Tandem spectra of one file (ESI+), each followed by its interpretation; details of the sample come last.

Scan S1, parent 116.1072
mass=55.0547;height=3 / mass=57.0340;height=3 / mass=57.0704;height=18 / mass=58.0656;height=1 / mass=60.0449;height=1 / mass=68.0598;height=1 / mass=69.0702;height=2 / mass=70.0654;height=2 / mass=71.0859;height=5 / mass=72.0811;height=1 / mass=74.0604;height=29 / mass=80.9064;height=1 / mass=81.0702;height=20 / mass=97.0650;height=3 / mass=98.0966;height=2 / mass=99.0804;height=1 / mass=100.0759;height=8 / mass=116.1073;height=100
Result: Ion formula C6H14NO+; adduct and structure open. Estimated probability 1.00. Elutes at 2.2 min.
Peak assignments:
- 55.0547: C4H7+ loss of C2H7NO
- 57.0340: C3H5O+ loss of C3H9N
- 57.0704: C4H9+ loss of C2H5NO
- 58.0656: C3H8N+ loss of C3H6O
- 69.0702: C5H9+ loss of CH5NO
- 70.0654: C4H8N+ loss of C2H6O
- 71.0859: C5H11+ loss of CH3NO
- 74.0604: C3H8NO+ loss of C3H6
- 81.0702: C6H9+ loss of H2O + NH3
- 98.0966: C6H12N+ loss of H2O
- 100.0759: C5H10NO+ loss of CH4
- 116.1073: C6H14NO+ precursor

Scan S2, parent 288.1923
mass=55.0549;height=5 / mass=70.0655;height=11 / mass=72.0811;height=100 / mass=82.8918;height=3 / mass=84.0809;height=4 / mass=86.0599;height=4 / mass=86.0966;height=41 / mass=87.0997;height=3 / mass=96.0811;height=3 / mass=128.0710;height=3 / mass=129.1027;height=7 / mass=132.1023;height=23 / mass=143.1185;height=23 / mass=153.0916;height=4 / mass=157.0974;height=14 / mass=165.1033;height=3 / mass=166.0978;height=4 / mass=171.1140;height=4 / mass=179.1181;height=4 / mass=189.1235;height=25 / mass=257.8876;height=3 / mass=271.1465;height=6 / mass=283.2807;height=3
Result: C13H26N3O4+; most likely C13H25N3O4 as [M+H]+. No structure assigned. Likely class: Polypeptides. Estimated probability 0.98. Elutes at 2.2 min.
Peak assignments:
- 55.0549: C4H7+
- 70.0655: C4H8N+
- 72.0811: C4H10N+
- 86.0966: C5H12N+
- 129.1027: C6H13N2O+
- 132.1023: C6H14NO2+
- 143.1185: C7H15N2O+
- 157.0974: C7H13N2O2+
- 171.1140: C8H15N2O2+
- 189.1235: C8H17N2O3+ loss of C5H9NO
Candidates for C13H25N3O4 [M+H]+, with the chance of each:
- Val-Gly-Ile, CCC(C)C(NC(=O)CNC(=O)C(N)C(C)C)C(=O)O: 0.36
- Val-Gly-Leu, CC(C)CC(NC(=O)CNC(=O)C(N)C(C)C)C(=O)O: 0.09
- none of these: 0.55

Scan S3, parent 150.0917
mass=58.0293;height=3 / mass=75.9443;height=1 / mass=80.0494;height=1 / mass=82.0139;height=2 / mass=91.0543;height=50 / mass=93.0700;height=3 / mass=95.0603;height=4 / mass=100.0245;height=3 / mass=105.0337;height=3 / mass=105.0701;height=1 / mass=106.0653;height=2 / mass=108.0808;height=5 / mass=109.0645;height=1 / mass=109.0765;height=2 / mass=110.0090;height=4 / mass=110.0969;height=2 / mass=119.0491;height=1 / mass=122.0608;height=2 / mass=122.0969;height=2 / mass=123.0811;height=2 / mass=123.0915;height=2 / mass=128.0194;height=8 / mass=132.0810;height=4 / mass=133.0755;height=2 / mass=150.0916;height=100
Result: Ion formula C9H12NO+; adduct and structure open. Likely class: Benzene and substituted derivatives. Estimated probability 0.97. Elutes at 2.2 min.
Peak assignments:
- 58.0293: C2H4NO+ loss of C7H8
- 91.0543: C7H7+ loss of C2H5NO
- 93.0700: C7H9+ loss of C2H3NO
- 105.0337: C7H5O+ loss of C2H7N
- 106.0653: C7H8N+ loss of C2H4O
- 108.0808: C7H10N+ loss of C2H2O
- 123.0811: C8H11O+ loss of HCN
- 132.0810: C9H10N+ loss of H2O
- 150.0916: C9H12NO+ precursor

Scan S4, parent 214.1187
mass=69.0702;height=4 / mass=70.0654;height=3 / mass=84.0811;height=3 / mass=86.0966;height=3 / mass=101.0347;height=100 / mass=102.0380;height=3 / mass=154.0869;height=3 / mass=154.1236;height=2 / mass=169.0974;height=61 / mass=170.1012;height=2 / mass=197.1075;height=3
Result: C9H16N3O3+; most likely C9H15N3O3 as [M+H]+. No structure assigned. Likely class: Carboxylic acids and derivatives. Estimated probability 0.92. Elutes at 2.2 min.
Peak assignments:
- 101.0347: C3H5N2O2+
- 169.0974: C8H13N2O2+ loss of CH3NO

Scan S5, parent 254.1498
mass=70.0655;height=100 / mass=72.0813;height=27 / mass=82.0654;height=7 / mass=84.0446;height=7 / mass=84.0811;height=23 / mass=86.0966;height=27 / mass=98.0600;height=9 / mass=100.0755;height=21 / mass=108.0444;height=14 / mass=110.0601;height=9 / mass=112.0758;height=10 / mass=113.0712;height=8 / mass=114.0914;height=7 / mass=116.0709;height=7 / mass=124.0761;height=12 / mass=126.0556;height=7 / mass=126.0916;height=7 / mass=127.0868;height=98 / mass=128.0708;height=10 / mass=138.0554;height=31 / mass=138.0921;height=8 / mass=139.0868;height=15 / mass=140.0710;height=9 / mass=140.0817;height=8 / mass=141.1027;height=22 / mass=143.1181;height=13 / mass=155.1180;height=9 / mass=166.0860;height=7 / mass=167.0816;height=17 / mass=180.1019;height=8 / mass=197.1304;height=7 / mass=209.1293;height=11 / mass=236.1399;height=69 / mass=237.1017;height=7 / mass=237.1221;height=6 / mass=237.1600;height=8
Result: C12H20N3O3+; most likely C12H19N3O3 as [M+H]+. No structure assigned. Estimated probability 0.84. Elutes at 2.2 min.
Peak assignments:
- 70.0655: C4H8N+
- 72.0813: C4H10N+
- 82.0654: C5H8N+
- 84.0446: C4H6NO+
- 84.0811: C5H10N+
- 86.0966: C5H12N+
- 98.0600: C5H8NO+
- 100.0755: C5H10NO+
- 108.0444: C6H6NO+
- 110.0601: C6H8NO+
- 112.0758: C6H10NO+
- 113.0712: C5H9N2O+
- 114.0914: C6H12NO+
- 116.0709: C5H10NO2+
- 124.0761: C7H10NO+
- 126.0556: C6H8NO2+
- 126.0916: C7H12NO+
- 127.0868: C6H11N2O+
- 128.0708: C6H10NO2+
- 138.0554: C7H8NO2+
- 138.0921: C8H12NO+
- 139.0868: C7H11N2O+
- 140.0710: C7H10NO2+
- 140.0817: C6H10N3O+
- 141.1027: C7H13N2O+
- 143.1181: C7H15N2O+
- 155.1180: C8H15N2O+ loss of C4H5NO2
- 166.0860: C9H12NO2+ loss of C3H8N2O
- 167.0816: C8H11N2O2+ loss of C4H9NO
- 180.1019: C10H14NO2+ loss of C2H6N2O
- 209.1293: C11H17N2O2+ loss of CH3NO
- 236.1399: C12H18N3O2+ loss of H2O

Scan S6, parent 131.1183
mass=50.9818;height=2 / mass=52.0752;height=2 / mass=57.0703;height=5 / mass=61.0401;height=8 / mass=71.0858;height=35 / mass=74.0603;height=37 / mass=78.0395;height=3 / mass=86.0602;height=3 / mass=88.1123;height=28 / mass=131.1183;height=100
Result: C6H15N2O+; most likely C6H14N2O as [M+H]+. No structure assigned. Estimated probability 0.98. Elutes at 2.3 min.
Peak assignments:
- 57.0703: C4H9+ loss of C2H6N2O
- 71.0858: C5H11+ loss of CH4N2O
- 74.0603: C3H8NO+ loss of C3H7N
- 86.0602: C4H8NO+ loss of C2H7N
- 88.1123: C5H14N+ loss of HNCO
- 131.1183: C6H15N2O+ precursor
Candidates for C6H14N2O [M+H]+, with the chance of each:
- pentylurea, CCCCCNC(N)=O: 0.21
- 3-methylbutylurea, CC(C)CCNC(N)=O: 0.04
- none of these: 0.75

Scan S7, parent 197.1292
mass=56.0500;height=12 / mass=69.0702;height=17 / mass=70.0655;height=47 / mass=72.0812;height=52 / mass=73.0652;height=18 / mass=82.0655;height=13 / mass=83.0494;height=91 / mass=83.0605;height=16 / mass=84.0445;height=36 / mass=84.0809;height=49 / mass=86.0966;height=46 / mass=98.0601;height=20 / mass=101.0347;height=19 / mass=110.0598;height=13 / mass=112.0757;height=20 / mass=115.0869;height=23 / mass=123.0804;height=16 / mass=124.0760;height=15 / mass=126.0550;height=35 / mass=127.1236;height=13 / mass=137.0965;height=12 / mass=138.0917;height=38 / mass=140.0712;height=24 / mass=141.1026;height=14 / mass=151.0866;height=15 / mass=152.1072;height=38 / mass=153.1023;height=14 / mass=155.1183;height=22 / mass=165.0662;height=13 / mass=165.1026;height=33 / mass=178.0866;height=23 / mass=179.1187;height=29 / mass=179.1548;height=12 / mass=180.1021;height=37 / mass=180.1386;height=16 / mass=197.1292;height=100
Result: Ion formula C10H17N2O2+; adduct and structure open. Estimated probability 0.91. Elutes at 2.1 min.
Peak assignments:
- 56.0500: C3H6N+
- 69.0702: C5H9+
- 70.0655: C4H8N+
- 72.0812: C4H10N+
- 73.0652: C4H9O+
- 82.0655: C5H8N+
- 83.0494: C5H7O+
- 83.0605: C4H7N2+
- 84.0445: C4H6NO+
- 84.0809: C5H10N+
- 86.0966: C5H12N+
- 98.0601: C5H8NO+ loss of C5H9NO
- 101.0347: C3H5N2O2+ loss of C7H12
- 110.0598: C6H8NO+ loss of C4H9NO
- 112.0757: C6H10NO+ loss of C4H7NO
- 115.0869: C5H11N2O+ loss of C5H6O
- 123.0804: C8H11O+ loss of C2H6N2O
- 124.0760: C7H10NO+ loss of C3H7NO
- 126.0550: C6H8NO2+ loss of C4H9N
- 127.1236: C7H15N2+ loss of C3H2O2
- 137.0965: C9H13O+ loss of CH4N2O
- 138.0917: C8H12NO+ loss of C2H5NO
- 140.0712: C7H10NO2+ loss of C3H7N
- 141.1026: C7H13N2O+ loss of C3H4O
- 151.0866: C8H11N2O+ loss of C2H6O
- 152.1072: C9H14NO+ loss of CH3NO
- 153.1023: C8H13N2O+ loss of C2H4O
- 155.1183: C8H15N2O+ loss of C2H2O
- 165.1026: C9H13N2O+ loss of CH4O
- 179.1187: C10H15N2O+ loss of H2O
- 180.1021: C10H14NO2+ loss of NH3
- 197.1292: C10H17N2O2+ precursor

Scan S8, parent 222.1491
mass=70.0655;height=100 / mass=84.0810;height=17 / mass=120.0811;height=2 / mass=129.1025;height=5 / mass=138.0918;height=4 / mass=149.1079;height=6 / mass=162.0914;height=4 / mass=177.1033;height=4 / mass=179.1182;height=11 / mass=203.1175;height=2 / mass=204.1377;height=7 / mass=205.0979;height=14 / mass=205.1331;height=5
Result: Ion formula C13H20NO2+; adduct and structure open. Estimated probability 0.99. Elutes at 2.1 min.
Peak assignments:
- 70.0655: C4H8N+
- 84.0810: C5H10N+
- 162.0914: C10H12NO+ loss of C3H8O

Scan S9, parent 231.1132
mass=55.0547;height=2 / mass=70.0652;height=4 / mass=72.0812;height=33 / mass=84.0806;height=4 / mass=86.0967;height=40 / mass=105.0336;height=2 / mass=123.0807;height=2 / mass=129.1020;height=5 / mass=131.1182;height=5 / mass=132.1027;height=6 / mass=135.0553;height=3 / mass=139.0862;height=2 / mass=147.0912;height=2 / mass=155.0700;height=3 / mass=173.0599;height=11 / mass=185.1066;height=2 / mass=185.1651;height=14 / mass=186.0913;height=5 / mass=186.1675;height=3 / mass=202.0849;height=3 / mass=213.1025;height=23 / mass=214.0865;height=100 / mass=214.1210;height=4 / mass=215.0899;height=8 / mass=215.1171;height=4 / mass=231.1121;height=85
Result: Ion formula C13H15N2O2+; adduct and structure open. Estimated probability 1.00. Elutes at 2.1 min.
Peak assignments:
- 72.0812: C4H10N+
- 84.0806: C5H10N+
- 173.0599: C11H9O2+ loss of C2H6N2
- 186.0913: C12H12NO+ loss of CH3NO
- 213.1025: C13H13N2O+ loss of H2O
- 214.0865: C13H12NO2+ loss of NH3
- 231.1121: C13H15N2O2+ precursor

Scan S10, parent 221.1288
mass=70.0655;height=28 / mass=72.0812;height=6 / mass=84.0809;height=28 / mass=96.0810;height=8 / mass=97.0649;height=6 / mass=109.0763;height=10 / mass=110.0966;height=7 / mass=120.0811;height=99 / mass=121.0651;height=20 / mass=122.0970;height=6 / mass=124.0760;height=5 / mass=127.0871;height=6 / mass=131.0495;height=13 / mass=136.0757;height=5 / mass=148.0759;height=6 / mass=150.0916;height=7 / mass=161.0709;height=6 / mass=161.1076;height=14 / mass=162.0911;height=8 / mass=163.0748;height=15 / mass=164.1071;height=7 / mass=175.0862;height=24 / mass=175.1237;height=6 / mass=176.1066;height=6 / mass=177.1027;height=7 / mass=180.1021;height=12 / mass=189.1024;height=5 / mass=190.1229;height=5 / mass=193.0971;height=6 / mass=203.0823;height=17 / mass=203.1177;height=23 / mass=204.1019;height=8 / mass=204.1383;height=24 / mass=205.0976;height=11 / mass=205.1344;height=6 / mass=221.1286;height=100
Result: Tentative composition C12H17N2O2+. Estimated probability 0.84. Elutes at 2.0 min.
Peak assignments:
- 70.0655: C4H8N+
- 72.0812: C4H10N+
- 84.0809: C5H10N+
- 96.0810: C6H10N+
- 97.0649: C6H9O+
- 109.0763: C6H9N2+
- 110.0966: C7H12N+
- 120.0811: C8H10N+
- 121.0651: C8H9O+
- 122.0970: C8H12N+ loss of C4H5NO2
- 124.0760: C7H10NO+ loss of C5H7NO
- 127.0871: C6H11N2O+ loss of C6H6O
- 131.0495: C9H7O+ loss of C3H10N2O
- 136.0757: C8H10NO+ loss of C4H7NO
- 148.0759: C9H10NO+ loss of C3H7NO
- 150.0916: C9H12NO+ loss of C3H5NO
- 161.0709: C9H9N2O+ loss of C3H8O
- 161.1076: C10H13N2+ loss of C2H4O2
- 162.0911: C10H12NO+ loss of C2H5NO
- 163.0748: C10H11O2+ loss of C2H6N2
- 164.1071: C10H14NO+ loss of C2H3NO
- 175.0862: C10H11N2O+ loss of C2H6O
- 175.1237: C11H15N2+ loss of CH2O2
- 176.1066: C11H14NO+ loss of CH3NO
- 177.1027: C10H13N2O+ loss of C2H4O
- 180.1021: C10H14NO2+ loss of C2H3N
- 189.1024: C11H13N2O+ loss of CH4O
- 193.0971: C10H13N2O2+ loss of C2H4
- 203.1177: C12H15N2O+ loss of H2O
- 204.1019: C12H14NO2+ loss of NH3
- 205.0976: C11H13N2O2+ loss of CH4
- 221.1286: C12H17N2O2+ precursor

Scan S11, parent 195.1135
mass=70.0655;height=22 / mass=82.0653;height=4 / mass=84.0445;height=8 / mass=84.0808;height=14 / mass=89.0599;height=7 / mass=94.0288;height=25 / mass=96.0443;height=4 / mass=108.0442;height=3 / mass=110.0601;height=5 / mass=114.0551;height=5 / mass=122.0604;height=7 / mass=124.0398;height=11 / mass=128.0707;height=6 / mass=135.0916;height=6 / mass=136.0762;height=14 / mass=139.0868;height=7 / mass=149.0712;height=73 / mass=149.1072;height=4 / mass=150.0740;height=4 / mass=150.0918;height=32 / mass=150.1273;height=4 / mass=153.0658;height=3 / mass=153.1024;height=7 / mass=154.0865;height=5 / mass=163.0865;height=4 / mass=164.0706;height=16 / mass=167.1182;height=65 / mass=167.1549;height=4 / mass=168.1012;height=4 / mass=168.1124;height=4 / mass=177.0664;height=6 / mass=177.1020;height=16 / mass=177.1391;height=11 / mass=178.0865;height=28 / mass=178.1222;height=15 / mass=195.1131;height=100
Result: Ion formula C10H15N2O2+; adduct and structure open. Estimated probability 0.92. Elutes at 2.2 min.
Peak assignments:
- 70.0655: C4H8N+
- 82.0653: C5H8N+
- 84.0445: C4H6NO+
- 84.0808: C5H10N+
- 94.0288: C5H4NO+
- 96.0443: C5H6NO+ loss of C5H9NO
- 108.0442: C6H6NO+ loss of C4H9NO
- 110.0601: C6H8NO+ loss of C4H7NO
- 114.0551: C5H8NO2+ loss of C5H7N
- 122.0604: C7H8NO+ loss of C3H7NO
- 124.0398: C6H6NO2+ loss of C4H9N
- 128.0707: C6H10NO2+ loss of C4H5N
- 135.0916: C8H11N2+ loss of C2H4O2
- 136.0762: C8H10NO+ loss of C2H5NO
- 139.0868: C7H11N2O+ loss of C3H4O
- 149.0712: C8H9N2O+ loss of C2H6O
- 149.1072: C9H13N2+ loss of CH2O2
- 150.0918: C9H12NO+ loss of CH3NO
- 153.0658: C7H9N2O2+ loss of C3H6
- 153.1024: C8H13N2O+ loss of C2H2O
- 154.0865: C8H12NO2+ loss of C2H3N
- 163.0865: C9H11N2O+ loss of CH4O
- 164.0706: C9H10NO2+ loss of CH5N
- 167.1182: C9H15N2O+ loss of CO
- 177.1020: C10H13N2O+ loss of H2O
- 178.0865: C10H12NO2+ loss of NH3
- 195.1131: C10H15N2O2+ precursor

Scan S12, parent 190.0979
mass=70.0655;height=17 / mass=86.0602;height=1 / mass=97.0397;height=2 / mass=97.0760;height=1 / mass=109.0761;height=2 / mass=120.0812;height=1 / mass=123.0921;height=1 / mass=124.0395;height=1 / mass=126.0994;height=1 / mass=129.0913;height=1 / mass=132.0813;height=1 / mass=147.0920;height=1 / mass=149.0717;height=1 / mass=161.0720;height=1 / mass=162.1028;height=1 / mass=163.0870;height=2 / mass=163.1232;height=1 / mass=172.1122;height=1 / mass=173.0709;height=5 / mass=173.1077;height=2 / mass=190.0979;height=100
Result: Tentative composition C10H12N3O+. Estimated probability 0.72. Elutes at 2.0 min.
Peak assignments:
- 70.0655: C4H8N+
- 97.0397: C4H5N2O+ loss of C6H7N
- 109.0761: C6H9N2+ loss of C4H3NO
- 120.0812: C8H10N+ loss of C2H2N2O
- 123.0921: C7H11N2+ loss of C3HNO
- 147.0920: C9H11N2+ loss of HNCO
- 149.0717: C8H9N2O+ loss of C2H3N
- 162.1028: C9H12N3+ loss of CO
- 163.0870: C9H11N2O+ loss of HCN
- 173.0709: C10H9N2O+ loss of NH3
- 190.0979: C10H12N3O+ precursor

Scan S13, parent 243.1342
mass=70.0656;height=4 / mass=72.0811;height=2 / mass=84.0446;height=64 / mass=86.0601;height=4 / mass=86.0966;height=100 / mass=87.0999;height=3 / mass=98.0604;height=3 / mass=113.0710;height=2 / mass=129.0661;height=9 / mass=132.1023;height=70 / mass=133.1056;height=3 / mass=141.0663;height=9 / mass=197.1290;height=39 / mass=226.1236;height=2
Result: Level 3: related to the [M+H]+ ion of Pyroglutamylvaline, CC(C)C(NC(=O)C1CCC(=O)N1)C(=O)O, with +CH2 (+14.0157 Da). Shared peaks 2, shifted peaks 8. So [M+H]+ of C11H18N2O4. Suggests one more CH2 (methylated form or homolog). The link is tentative. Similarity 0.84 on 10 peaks. Elutes at 2.3 min.
Peak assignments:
- 70.0656: C4H8N+
- 72.0811: C4H10N+
- 84.0446: C4H6NO+
- 86.0966: C5H12N+
- 98.0604: C5H8NO+
- 129.0661: C5H9N2O2+
- 132.1023: C6H14NO2+
- 197.1290: C10H17N2O2+ loss of CH2O2

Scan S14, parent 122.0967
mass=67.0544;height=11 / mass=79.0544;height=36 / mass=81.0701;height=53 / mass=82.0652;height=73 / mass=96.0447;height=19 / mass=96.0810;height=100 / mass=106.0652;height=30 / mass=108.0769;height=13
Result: Ion formula C8H12N+; adduct and structure open. Estimated probability 0.95. Elutes at 2.2 min.
Peak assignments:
- 67.0544: C5H7+ loss of C3H5N
- 79.0544: C6H7+ loss of C2H5N
- 81.0701: C6H9+ loss of C2H3N
- 82.0652: C5H8N+ loss of C3H4
- 96.0810: C6H10N+ loss of C2H2
- 106.0652: C7H8N+ loss of CH4

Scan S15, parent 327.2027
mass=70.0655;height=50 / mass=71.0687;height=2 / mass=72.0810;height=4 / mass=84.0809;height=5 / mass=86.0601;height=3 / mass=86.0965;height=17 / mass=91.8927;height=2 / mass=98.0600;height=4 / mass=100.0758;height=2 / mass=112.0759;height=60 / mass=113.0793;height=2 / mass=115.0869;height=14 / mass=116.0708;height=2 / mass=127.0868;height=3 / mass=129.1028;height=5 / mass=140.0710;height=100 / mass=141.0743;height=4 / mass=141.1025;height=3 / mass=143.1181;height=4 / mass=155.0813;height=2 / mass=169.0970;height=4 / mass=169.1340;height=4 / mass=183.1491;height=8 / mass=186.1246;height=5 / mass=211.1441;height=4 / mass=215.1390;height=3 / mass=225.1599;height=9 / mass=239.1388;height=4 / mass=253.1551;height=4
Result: C15H27N4O4+; most likely C15H26N4O4 as [M+H]+. No structure assigned. Likely class: Polypeptides. Estimated probability 0.99. Elutes at 2.1 min.
Peak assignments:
- 70.0655: C4H8N+
- 72.0810: C4H10N+
- 84.0809: C5H10N+
- 86.0965: C5H12N+
- 98.0600: C5H8NO+
- 112.0759: C6H10NO+
- 115.0869: C5H11N2O+
- 129.1028: C6H13N2O+
- 140.0710: C7H10NO2+
- 183.1491: C10H19N2O+
- 186.1246: C8H16N3O2+
- 225.1599: C12H21N2O2+

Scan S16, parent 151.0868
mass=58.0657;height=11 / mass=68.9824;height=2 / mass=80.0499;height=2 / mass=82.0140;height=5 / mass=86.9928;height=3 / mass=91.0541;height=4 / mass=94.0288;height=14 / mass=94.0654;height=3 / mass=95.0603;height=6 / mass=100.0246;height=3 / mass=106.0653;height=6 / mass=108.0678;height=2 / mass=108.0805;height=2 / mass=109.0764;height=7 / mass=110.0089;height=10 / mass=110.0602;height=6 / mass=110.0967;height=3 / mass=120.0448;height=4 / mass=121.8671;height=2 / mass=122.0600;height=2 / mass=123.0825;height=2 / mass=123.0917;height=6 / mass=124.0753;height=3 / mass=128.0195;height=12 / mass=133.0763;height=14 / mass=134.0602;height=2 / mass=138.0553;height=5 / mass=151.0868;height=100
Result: Ion formula C8H11N2O+; adduct and structure open. Estimated probability 0.96. Elutes at 2.2 min.
Peak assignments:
- 58.0657: C3H8N+ loss of C5H3NO
- 80.0499: C5H6N+ loss of C3H5NO
- 91.0541: C7H7+ loss of CH4N2O
- 94.0288: C5H4NO+ loss of C3H7N
- 94.0654: C6H8N+ loss of C2H3NO
- 95.0603: C5H7N2+ loss of C3H4O
- 106.0653: C7H8N+ loss of CH3NO
- 108.0805: C7H10N+ loss of HNCO
- 109.0764: C6H9N2+ loss of C2H2O
- 110.0602: C6H8NO+ loss of C2H3N
- 120.0448: C7H6NO+ loss of CH5N
- 122.0600: C7H8NO+ loss of CH3N
- 123.0917: C7H11N2+ loss of CO
- 124.0753: C7H10NO+ loss of HCN
- 133.0763: C8H9N2+ loss of H2O
- 134.0602: C8H8NO+ loss of NH3
- 151.0868: C8H11N2O+ precursor

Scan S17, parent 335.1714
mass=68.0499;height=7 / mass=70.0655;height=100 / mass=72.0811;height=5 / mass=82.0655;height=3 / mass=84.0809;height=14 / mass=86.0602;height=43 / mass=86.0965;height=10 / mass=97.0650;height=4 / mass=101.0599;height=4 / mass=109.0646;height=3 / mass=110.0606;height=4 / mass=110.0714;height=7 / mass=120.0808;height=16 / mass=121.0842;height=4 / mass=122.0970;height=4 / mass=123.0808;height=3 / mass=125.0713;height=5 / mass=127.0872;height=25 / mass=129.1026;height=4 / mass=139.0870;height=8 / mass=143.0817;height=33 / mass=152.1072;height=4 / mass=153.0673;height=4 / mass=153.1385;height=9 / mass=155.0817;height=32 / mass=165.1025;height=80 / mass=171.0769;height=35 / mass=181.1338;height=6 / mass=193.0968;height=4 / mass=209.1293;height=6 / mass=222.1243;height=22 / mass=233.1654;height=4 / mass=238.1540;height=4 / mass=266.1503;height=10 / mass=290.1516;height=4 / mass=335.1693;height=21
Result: C16H23N4O4+; most likely C16H22N4O4 as [M+H]+. No structure assigned. Estimated probability 0.97. Elutes at 2.1 min.
Peak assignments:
- 68.0499: C4H6N+
- 70.0655: C4H8N+
- 72.0811: C4H10N+
- 84.0809: C5H10N+
- 86.0602: C4H8NO+
- 86.0965: C5H12N+
- 110.0714: C5H8N3+
- 120.0808: C8H10N+
- 125.0713: C6H9N2O+
- 127.0872: C6H11N2O+
- 139.0870: C7H11N2O+
- 143.0817: C6H11N2O2+
- 153.1385: C9H17N2+
- 155.0817: C7H11N2O2+
- 165.1025: C9H13N2O+
- 171.0769: C7H11N2O3+
- 181.1338: C10H17N2O+
- 209.1293: C11H17N2O2+
- 222.1243: C11H16N3O2+
- 266.1503: C13H20N3O3+ loss of C3H3NO
- 335.1693: C16H23N4O4+ precursor

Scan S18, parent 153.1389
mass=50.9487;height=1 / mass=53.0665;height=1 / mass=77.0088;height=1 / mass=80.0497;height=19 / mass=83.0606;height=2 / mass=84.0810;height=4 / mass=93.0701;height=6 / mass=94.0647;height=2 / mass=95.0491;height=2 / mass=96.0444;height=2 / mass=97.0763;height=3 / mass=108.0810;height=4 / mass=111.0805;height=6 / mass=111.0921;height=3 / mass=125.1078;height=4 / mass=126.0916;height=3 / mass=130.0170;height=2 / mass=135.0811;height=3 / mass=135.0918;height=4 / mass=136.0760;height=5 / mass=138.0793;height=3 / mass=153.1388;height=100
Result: Ion formula C9H17N2+; adduct and structure open. Estimated probability 0.91. Elutes at 2.1 min.
Peak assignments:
- 80.0497: C5H6N+ loss of C4H11N
- 83.0606: C4H7N2+ loss of C5H10
- 84.0810: C5H10N+ loss of C4H7N
- 93.0701: C7H9+ loss of C2H8N2
- 94.0647: C6H8N+ loss of C3H9N
- 97.0763: C5H9N2+ loss of C4H8
- 108.0810: C7H10N+ loss of C2H7N
- 111.0921: C6H11N2+ loss of C3H6
- 125.1078: C7H13N2+ loss of C2H4
- 153.1388: C9H17N2+ precursor

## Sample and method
Organism: Homo sapiens
MS platform: Q Exactive
Material: tooth crown (enamel and dentin)
Method: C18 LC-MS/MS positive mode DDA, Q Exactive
Treatment: hydrogen peroxide bleaching
Dataset: phase 3 300 human teeth samples
Keywords: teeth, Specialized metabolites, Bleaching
